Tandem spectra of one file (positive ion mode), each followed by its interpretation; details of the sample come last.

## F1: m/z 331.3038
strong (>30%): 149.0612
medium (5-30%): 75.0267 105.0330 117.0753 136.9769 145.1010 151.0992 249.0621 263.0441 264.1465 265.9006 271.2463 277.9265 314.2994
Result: Unknown. RT 415 s.

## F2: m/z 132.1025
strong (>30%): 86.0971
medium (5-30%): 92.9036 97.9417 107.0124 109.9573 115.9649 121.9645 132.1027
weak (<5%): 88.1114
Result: C6H14NO2+; most likely C6H13NO2 as [M+H]+. No structure assigned. (p = 0.99). RT 435 s.
Assigned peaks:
  m/z 86.0971 C5H12N+ (CH2O2 lost)
  m/z 132.1027 C6H14NO2+ precursor
Candidates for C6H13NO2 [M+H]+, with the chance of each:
  Isoleucine, CCC(C)C(N)C(=O)O: 0.18
  Leucine, CC(C)CC(N)C(=O)O: 0.06
  not listed: 0.76

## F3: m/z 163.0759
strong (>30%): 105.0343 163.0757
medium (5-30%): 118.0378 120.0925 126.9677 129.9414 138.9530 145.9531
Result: C10H11O2+; most likely C10H10O2 as [M+H]+. No structure assigned. (p = 0.97). RT 401 s.
Assigned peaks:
  m/z 105.0343 C7H5O+ (C3H6O lost)
  m/z 163.0757 C10H11O2+ precursor
Candidates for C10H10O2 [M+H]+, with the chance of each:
  Allyl benzoate, C=CCOC(=O)c1ccccc1: 0.29
  Benzoylacetone, CC(=O)CC(=O)c1ccccc1: 0.12
  1-(7-methoxycyclohepta-1,3,4,6-tetraen-1-yl)ethanone, COC1=CC=C=CC=C1C(C)=O: 0.07
  not listed: 0.52

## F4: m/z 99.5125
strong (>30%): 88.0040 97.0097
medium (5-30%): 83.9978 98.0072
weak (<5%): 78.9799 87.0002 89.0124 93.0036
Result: Unknown. RT 421 s.

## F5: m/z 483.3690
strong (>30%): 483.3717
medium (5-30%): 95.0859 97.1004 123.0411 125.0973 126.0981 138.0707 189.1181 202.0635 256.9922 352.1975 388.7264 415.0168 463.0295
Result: Unassigned. RT 445 s.

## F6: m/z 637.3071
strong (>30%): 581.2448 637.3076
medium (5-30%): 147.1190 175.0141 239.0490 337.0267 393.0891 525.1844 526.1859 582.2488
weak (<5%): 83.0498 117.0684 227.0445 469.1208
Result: Unassigned. RT 424 s.

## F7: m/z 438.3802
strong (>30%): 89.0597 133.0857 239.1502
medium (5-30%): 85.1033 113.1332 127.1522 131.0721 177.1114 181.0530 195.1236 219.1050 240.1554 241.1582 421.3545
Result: C23H52NO6+; most likely C23H48O6 as [M+NH4]+. No structure assigned. (p = 0.94). RT 381 s.
Assigned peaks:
  m/z 113.1332 C8H17+
  m/z 195.1236 C8H19O5+
  m/z 239.1502 C10H23O6+
  m/z 421.3545 C23H49O6+ (NH3 lost)
Candidates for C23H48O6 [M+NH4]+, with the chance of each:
  2-[2-[2-[2-(2-tridecoxyethoxy)ethoxy]ethoxy]ethoxy]ethanol, CCCCCCCCCCCCCOCCOCCOCCOCCOCCO: 0.30
  not listed: 0.70

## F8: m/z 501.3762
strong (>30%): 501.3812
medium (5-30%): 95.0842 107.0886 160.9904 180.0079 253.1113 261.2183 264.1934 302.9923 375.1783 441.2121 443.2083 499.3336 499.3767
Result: No confident match or formula. RT 411 s.

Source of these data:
Source: Homo sapiens
Acquired on: maXis
Preparation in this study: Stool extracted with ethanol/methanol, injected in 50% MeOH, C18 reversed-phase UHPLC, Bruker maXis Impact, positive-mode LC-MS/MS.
Extract: ethanol extraction
Recent antibiotic use: <1 month
Material: stool
Study: CMI - UVA Fecal Metabolomics 10.11.2018
Accession: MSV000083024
